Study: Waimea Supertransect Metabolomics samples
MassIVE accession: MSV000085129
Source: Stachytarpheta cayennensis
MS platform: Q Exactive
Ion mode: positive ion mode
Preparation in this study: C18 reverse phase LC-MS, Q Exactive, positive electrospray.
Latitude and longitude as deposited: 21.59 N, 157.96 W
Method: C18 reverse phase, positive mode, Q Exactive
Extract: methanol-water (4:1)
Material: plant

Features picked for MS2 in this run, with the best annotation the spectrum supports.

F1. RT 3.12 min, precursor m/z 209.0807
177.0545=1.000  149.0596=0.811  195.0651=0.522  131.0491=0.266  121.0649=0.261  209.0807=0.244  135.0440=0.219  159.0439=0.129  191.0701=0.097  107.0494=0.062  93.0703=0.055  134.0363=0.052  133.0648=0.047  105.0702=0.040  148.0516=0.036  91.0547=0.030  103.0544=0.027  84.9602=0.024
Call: Composition C11H13O4+; not identified further.
Peak assignments: 93.0703 C7H9+ (C4H4O4 lost); 105.0702 C8H9+ (C3H4O4 lost); 107.0494 C7H7O+ (C4H6O3 lost); 121.0649 C8H9O+ (C3H4O3 lost); 131.0491 C9H7O+ (C2H6O3 lost); 133.0648 C9H9O+ (C2H4O3 lost); 135.0440 C8H7O2+ (C3H6O2 lost); 149.0596 C9H9O2+ (C2H4O2 lost); 159.0439 C10H7O2+ (CH6O2 lost); 177.0545 C10H9O3+ (CH4O lost); 191.0701 C11H11O3+ (H2O lost); 195.0651 C10H11O4+ (CH2 lost); 209.0807 C11H13O4+ precursor

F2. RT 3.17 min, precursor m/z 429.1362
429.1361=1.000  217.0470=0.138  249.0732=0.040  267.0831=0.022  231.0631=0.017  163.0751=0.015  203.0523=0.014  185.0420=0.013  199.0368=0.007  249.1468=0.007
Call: Ion C17H26NaO11+, likely [M+Na]+ of C17H26O11; structure open. Likely class: Prenol lipids.
Peak assignments: 163.0751 C10H11O2+; 185.0420 C6H10NaO5+; 203.0523 C6H12NaO6+; 217.0470 C10H10NaO4+; 231.0631 C11H12NaO4+ (C6H14O7 lost); 249.0732 C11H14NaO5+ (C6H12O6 lost); 249.1468 C13H22NaO3+ (C4H4O8 lost); 429.1361 C17H26NaO11+ precursor
Candidates for C17H26O11 [M+Na]+, with the chance of each: Ipolamiide, COC(=O)C1=COC(OC2OC(CO)C(O)C(O)C2O)C2C(C)(O)CCC12O (0.08); Shanzhiside methyl ester, COC(=O)C1=COC(OC2OC(CO)C(O)C(O)C2O)C2C1C(O)CC2(C)O (0.04); something else (0.88)

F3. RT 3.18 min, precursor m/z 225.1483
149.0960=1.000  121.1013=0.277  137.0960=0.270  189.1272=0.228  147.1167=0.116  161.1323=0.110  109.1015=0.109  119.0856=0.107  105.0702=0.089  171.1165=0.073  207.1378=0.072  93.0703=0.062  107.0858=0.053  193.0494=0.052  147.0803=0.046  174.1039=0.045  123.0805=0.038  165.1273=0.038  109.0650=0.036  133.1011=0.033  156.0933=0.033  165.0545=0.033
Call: Ion C13H21O3+, likely [M+H]+ of C13H20O3; structure open.
Peak assignments: 93.0703 C7H9+ (C6H12O3 lost); 105.0702 C8H9+ (C5H12O3 lost); 107.0858 C8H11+ (C5H10O3 lost); 109.1015 C8H13+ (C5H8O3 lost); 119.0856 C9H11+ (C4H10O3 lost); 121.1013 C9H13+ (C4H8O3 lost); 137.0960 C9H13O+ (C4H8O2 lost); 147.0803 C10H11O+ (C3H10O2 lost); 147.1167 C11H15+ (C2H6O3 lost); 149.0960 C10H13O+ (C3H8O2 lost); 161.1323 C12H17+ (CH2O2 + H2O lost); 171.1165 C13H15+ (3 H2O lost); 189.1272 C13H17O+ (2 H2O lost); 207.1378 C13H19O2+ (H2O lost)

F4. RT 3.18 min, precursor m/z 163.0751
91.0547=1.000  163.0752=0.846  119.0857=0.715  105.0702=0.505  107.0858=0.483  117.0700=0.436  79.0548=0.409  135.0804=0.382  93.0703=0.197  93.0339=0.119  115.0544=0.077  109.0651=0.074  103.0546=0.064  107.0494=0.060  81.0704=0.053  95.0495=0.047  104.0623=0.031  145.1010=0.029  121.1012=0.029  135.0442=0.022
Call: Composition C10H11O2+; not identified further.
Peak assignments: 79.0548 C6H7+ (C4H4O2 lost); 81.0704 C6H9+ (C4H2O2 lost); 91.0547 C7H7+ (C3H4O2 lost); 93.0339 C6H5O+ (C4H6O lost); 93.0703 C7H9+ (C3H2O2 lost); 95.0495 C6H7O+ (C4H4O lost); 103.0546 C8H7+ (C2H4O2 lost); 105.0702 C8H9+ (C2H2O2 lost); 107.0494 C7H7O+ (C3H4O lost); 107.0858 C8H11+ (C2O2 lost); 109.0651 C7H9O+ (C3H2O lost); 115.0544 C9H7+ (CH4O2 lost); 117.0700 C9H9+ (CH2O2 lost); 119.0857 C9H11+ (CO2 lost); 135.0804 C9H11O+ (CO lost); 163.0752 C10H11O2+ precursor

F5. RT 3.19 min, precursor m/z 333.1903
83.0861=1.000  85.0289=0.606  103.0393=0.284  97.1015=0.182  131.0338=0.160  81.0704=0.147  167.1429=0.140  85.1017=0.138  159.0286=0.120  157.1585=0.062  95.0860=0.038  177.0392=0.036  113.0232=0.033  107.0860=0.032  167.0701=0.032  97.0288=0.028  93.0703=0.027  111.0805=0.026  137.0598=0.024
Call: Ion C16H29O7+, likely [M+H]+ of C16H28O7; structure open.
Peak assignments: 81.0704 C6H9+; 83.0861 C6H11+; 85.0289 C4H5O2+; 85.1017 C6H13+; 97.1015 C7H13+; 103.0393 C4H7O3+; 131.0338 C5H7O4+; 157.1585 C10H21O+ (C6H8O6 lost); 159.0286 C6H7O5+ (C10H22O2 lost); 167.1429 C11H19O+ (C5H10O6 lost)

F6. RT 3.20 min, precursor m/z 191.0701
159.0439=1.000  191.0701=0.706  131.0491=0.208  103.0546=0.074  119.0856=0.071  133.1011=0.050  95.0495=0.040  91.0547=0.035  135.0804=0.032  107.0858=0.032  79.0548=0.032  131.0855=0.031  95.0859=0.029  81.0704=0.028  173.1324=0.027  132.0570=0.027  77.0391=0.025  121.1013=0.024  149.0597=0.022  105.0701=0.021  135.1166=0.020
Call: Composition C11H11O3+; not identified further.
Peak assignments: 95.0495 C6H7O+ (C5H4O2 lost); 103.0546 C8H7+ (C3H4O3 lost); 119.0856 C9H11+ (C2O3 lost); 131.0491 C9H7O+ (C2H4O2 lost); 159.0439 C10H7O2+ (CH4O lost); 191.0701 C11H11O3+ precursor

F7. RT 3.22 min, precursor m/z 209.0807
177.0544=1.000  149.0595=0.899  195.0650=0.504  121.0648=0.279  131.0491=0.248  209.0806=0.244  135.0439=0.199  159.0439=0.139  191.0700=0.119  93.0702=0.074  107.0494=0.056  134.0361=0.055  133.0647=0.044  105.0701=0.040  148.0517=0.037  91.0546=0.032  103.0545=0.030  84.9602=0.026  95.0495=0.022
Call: Composition C11H13O4+; not identified further.
Peak assignments: 93.0702 C7H9+ (C4H4O4 lost); 107.0494 C7H7O+ (C4H6O3 lost); 121.0648 C8H9O+ (C3H4O3 lost); 131.0491 C9H7O+ (C2H6O3 lost); 133.0647 C9H9O+ (C2H4O3 lost); 135.0439 C8H7O2+ (C3H6O2 lost); 149.0595 C9H9O2+ (C2H4O2 lost); 159.0439 C10H7O2+ (CH6O2 lost); 177.0544 C10H9O3+ (CH4O lost); 191.0700 C11H11O3+ (H2O lost); 195.0650 C10H11O4+ (CH2 lost); 209.0806 C11H13O4+ precursor

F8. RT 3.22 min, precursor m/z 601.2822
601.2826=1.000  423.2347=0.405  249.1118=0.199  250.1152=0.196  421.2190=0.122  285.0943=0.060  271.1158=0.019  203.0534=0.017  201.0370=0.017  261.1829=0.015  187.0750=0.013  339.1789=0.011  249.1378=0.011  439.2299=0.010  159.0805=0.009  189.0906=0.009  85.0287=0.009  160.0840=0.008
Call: Ion C27H46NaO13+, likely [M+Na]+ of C27H46O13; structure open.
Peak assignments: 201.0370 C6H10NaO6+; 203.0534 C6H12NaO6+; 249.1118 C14H17O4+; 271.1158 C11H20NaO6+; 285.0943 C11H18NaO7+; 421.2190 C21H34NaO7+ (C6H12O6 lost); 423.2347 C21H36NaO7+ (C6H10O6 lost); 601.2826 C27H46NaO13+ precursor
Candidates for C27H46O13 [M+Na]+, with the chance of each: CC(=CCOC1OC(CO)C(O)C(O)C1O)CCC=C(C)C(O)CC=C(C)COC1OC(CO)C(O)C(O)C1O (in silico) (0.14); something else (0.86)

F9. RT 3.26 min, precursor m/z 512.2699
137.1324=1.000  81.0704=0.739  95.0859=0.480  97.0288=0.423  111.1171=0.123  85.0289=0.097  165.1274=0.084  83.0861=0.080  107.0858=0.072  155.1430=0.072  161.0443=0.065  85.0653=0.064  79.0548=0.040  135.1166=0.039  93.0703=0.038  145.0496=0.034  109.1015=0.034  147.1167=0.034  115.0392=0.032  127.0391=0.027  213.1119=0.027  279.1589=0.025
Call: Ion C22H42NO12+, likely [M+NH4]+ of C22H38O12; structure open. Likely class: Fatty Acyls.
Peak assignments: 81.0704 C6H9+; 83.0861 C6H11+; 85.0289 C4H5O2+; 85.0653 C5H9O+; 95.0859 C7H11+; 97.0288 C5H5O2+; 107.0858 C8H11+; 111.1171 C8H15+; 137.1324 C10H17+; 155.1430 C10H19O+; 161.0443 C6H9O5+; 165.1274 C11H17O+

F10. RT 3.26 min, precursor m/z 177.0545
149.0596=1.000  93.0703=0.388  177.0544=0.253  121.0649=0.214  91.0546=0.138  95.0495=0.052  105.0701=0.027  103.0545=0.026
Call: Composition C10H9O3+; not identified further. Likely class: Benzofurans.
Peak assignments: 91.0546 C7H7+ (C3H2O3 lost); 93.0703 C7H9+ (C3O3 lost); 95.0495 C6H7O+ (C4H2O2 lost); 121.0649 C8H9O+ (C2O2 lost); 149.0596 C9H9O2+ (CO lost); 177.0544 C10H9O3+ precursor

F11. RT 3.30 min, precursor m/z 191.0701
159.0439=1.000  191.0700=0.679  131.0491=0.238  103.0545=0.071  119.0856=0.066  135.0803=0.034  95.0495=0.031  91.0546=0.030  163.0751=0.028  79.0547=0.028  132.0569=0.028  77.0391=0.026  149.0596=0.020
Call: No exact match. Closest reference: Sinapyl alcohol, COc1cc(C=CCO)cc(OC)c1O ([M+H-H2O]+ 193.0859), shifted by -2.0157 (-H2). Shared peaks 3, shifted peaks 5. Ion formula C11H11O3+. The formula is firmer than the structure.
Peak assignments: 77.0391 C6H5+ (C5H6O3 lost); 79.0547 C6H7+ (C5H4O3 lost); 91.0546 C7H7+ (C4H4O3 lost); 95.0495 C6H7O+ (C5H4O2 lost); 103.0545 C8H7+ (C3H4O3 lost); 119.0856 C9H11+ (C2O3 lost); 131.0491 C9H7O+ (C2H4O2 lost); 135.0803 C9H11O+ (C2O2 lost); 149.0596 C9H9O2+ (C2H2O lost); 159.0439 C10H7O2+ (CH4O lost); 163.0751 C10H11O2+ (CO lost); 191.0700 C11H11O3+ precursor

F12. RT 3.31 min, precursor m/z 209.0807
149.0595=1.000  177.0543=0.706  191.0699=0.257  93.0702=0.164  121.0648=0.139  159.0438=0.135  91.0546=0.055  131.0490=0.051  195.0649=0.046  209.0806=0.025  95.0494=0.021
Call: Composition C11H13O4+; not identified further.
Peak assignments: 91.0546 C7H7+ (C4H6O4 lost); 93.0702 C7H9+ (C4H4O4 lost); 121.0648 C8H9O+ (C3H4O3 lost); 131.0490 C9H7O+ (C2H6O3 lost); 149.0595 C9H9O2+ (C2H4O2 lost); 159.0438 C10H7O2+ (CH6O2 lost); 177.0543 C10H9O3+ (CH4O lost); 191.0699 C11H11O3+ (H2O lost); 195.0649 C10H11O4+ (CH2 lost); 209.0806 C11H13O4+ precursor

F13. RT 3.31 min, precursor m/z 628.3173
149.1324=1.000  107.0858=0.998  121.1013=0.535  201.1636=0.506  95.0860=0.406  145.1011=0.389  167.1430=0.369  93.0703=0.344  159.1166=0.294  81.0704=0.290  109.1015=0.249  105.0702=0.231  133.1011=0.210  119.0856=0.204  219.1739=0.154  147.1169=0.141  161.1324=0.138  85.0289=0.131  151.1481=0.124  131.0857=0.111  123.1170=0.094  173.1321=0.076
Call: Ion C27H50NO15+, likely [M+NH4]+ of C27H46O15; structure open.
Peak assignments: 81.0704 C6H9+; 85.0289 C4H5O2+; 93.0703 C7H9+; 95.0860 C7H11+; 105.0702 C8H9+; 107.0858 C8H11+; 109.1015 C8H13+; 119.0856 C9H11+; 121.1013 C9H13+; 123.1170 C9H15+; 131.0857 C10H11+; 133.1011 C10H13+; 145.1011 C11H13+; 147.1169 C11H15+; 149.1324 C11H17+; 151.1481 C11H19+; 159.1166 C12H15+; 161.1324 C12H17+; 167.1430 C11H19O+; 173.1321 C13H17+; 201.1636 C15H21+; 219.1739 C15H23O+

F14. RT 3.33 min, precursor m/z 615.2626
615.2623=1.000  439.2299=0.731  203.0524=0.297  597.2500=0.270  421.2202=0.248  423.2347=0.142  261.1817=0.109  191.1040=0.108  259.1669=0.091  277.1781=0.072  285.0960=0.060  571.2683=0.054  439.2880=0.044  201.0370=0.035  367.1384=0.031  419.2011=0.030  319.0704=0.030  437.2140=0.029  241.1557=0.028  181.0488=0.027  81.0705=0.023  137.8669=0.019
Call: Ion C27H44NaO14+, likely [M+Na]+ of C27H44O14; structure open.
Peak assignments: 191.1040 C10H16NaO2+; 201.0370 C6H10NaO6+; 203.0524 C6H12NaO6+; 259.1669 C15H24NaO2+; 277.1781 C15H26NaO3+; 367.1384 C18H23O8+; 421.2202 C21H34NaO7+ (C6H10O7 lost); 423.2347 C21H36NaO7+ (C6H8O7 lost); 439.2299 C21H36NaO8+ (C6H8O6 lost); 615.2623 C27H44NaO14+ precursor

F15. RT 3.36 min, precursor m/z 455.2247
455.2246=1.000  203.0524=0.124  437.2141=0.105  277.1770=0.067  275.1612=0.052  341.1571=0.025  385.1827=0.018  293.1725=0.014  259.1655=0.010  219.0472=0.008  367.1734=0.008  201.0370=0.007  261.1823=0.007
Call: Ion C21H36NaO9+, likely [M+Na]+ of C21H36O9; structure open.
Peak assignments: 201.0370 C6H10NaO6+; 203.0524 C6H12NaO6+; 219.0472 C6H12NaO7+; 261.1823 C15H26NaO2+ (C6H10O7 lost); 275.1612 C15H24NaO3+ (C6H12O6 lost); 277.1770 C15H26NaO3+ (C6H10O6 lost); 293.1725 C15H26NaO4+ (C6H10O5 lost); 341.1571 C15H26NaO7+ (C6H10O2 lost); 367.1734 C17H28NaO7+ (C4H8O2 lost); 385.1827 C17H30NaO8+ (C4H6O lost); 437.2141 C21H34NaO8+ (H2O lost); 455.2246 C21H36NaO9+ precursor

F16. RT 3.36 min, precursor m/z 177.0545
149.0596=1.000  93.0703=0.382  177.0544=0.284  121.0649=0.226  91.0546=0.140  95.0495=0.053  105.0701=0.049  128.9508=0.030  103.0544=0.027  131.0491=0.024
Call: Composition C10H9O3+; not identified further. Likely class: Benzofurans.
Peak assignments: 91.0546 C7H7+ (C3H2O3 lost); 93.0703 C7H9+ (C3O3 lost); 95.0495 C6H7O+ (C4H2O2 lost); 105.0701 C8H9+ (C2O3 lost); 121.0649 C8H9O+ (C2O2 lost); 149.0596 C9H9O2+ (CO lost); 177.0544 C10H9O3+ precursor

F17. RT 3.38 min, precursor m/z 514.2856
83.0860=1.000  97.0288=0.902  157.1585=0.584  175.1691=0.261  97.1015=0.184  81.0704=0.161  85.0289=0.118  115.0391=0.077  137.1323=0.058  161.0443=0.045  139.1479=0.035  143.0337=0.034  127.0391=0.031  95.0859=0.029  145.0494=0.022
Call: Ion C22H44NO12+, likely [M+NH4]+ of C22H40O12; structure open.
Peak assignments: 81.0704 C6H9+; 83.0860 C6H11+; 85.0289 C4H5O2+; 97.0288 C5H5O2+; 97.1015 C7H13+; 115.0391 C5H7O3+; 137.1323 C10H17+; 157.1585 C10H21O+; 161.0443 C6H9O5+; 175.1691 C10H23O2+

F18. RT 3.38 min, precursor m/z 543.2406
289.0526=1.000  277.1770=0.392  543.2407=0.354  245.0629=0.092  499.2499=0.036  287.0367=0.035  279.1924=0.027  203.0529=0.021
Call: Ion C24H40NaO12+, likely [M+Na]+ of C24H40O12; structure open.
Peak assignments: 245.0629 C8H14NaO7+; 277.1770 C15H26NaO3+; 289.0526 C9H14NaO9+; 543.2407 C24H40NaO12+ precursor

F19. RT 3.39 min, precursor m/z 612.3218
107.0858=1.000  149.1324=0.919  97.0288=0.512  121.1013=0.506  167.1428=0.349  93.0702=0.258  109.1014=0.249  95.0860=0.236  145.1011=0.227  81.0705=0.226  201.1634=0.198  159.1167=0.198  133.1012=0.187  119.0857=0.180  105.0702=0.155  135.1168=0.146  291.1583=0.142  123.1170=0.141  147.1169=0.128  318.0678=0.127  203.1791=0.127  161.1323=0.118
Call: Ion C27H50NO14+, likely [M+NH4]+ of C27H46O14; structure open.
Peak assignments: 81.0705 C6H9+; 93.0702 C7H9+; 95.0860 C7H11+; 97.0288 C5H5O2+; 105.0702 C8H9+; 107.0858 C8H11+; 109.1014 C8H13+; 119.0857 C9H11+; 121.1013 C9H13+; 123.1170 C9H15+; 133.1012 C10H13+; 135.1168 C10H15+; 145.1011 C11H13+; 147.1169 C11H15+; 149.1324 C11H17+; 159.1167 C12H15+; 161.1323 C12H17+; 167.1428 C11H19O+; 201.1634 C15H21+; 203.1791 C15H23+

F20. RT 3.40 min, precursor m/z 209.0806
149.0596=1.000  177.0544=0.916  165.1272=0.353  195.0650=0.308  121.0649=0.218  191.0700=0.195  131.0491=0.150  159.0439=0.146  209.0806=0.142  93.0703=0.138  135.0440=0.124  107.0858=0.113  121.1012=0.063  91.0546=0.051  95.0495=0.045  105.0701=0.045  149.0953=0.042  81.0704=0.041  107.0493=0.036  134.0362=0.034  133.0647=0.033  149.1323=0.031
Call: Composition C11H13O4+; not identified further.
Peak assignments: 81.0704 C6H9+ (C5H4O4 lost); 91.0546 C7H7+ (C4H6O4 lost); 93.0703 C7H9+ (C4H4O4 lost); 95.0495 C6H7O+ (C5H6O3 lost); 105.0701 C8H9+ (C3H4O4 lost); 107.0858 C8H11+ (C3H2O4 lost); 121.0649 C8H9O+ (C3H4O3 lost); 121.1012 C9H13+ (C2O4 lost); 131.0491 C9H7O+ (C2H6O3 lost); 135.0440 C8H7O2+ (C3H6O2 lost); 149.0596 C9H9O2+ (C2H4O2 lost); 159.0439 C10H7O2+ (CH6O2 lost); 177.0544 C10H9O3+ (CH4O lost); 191.0700 C11H11O3+ (H2O lost); 195.0650 C10H11O4+ (CH2 lost); 209.0806 C11H13O4+ precursor
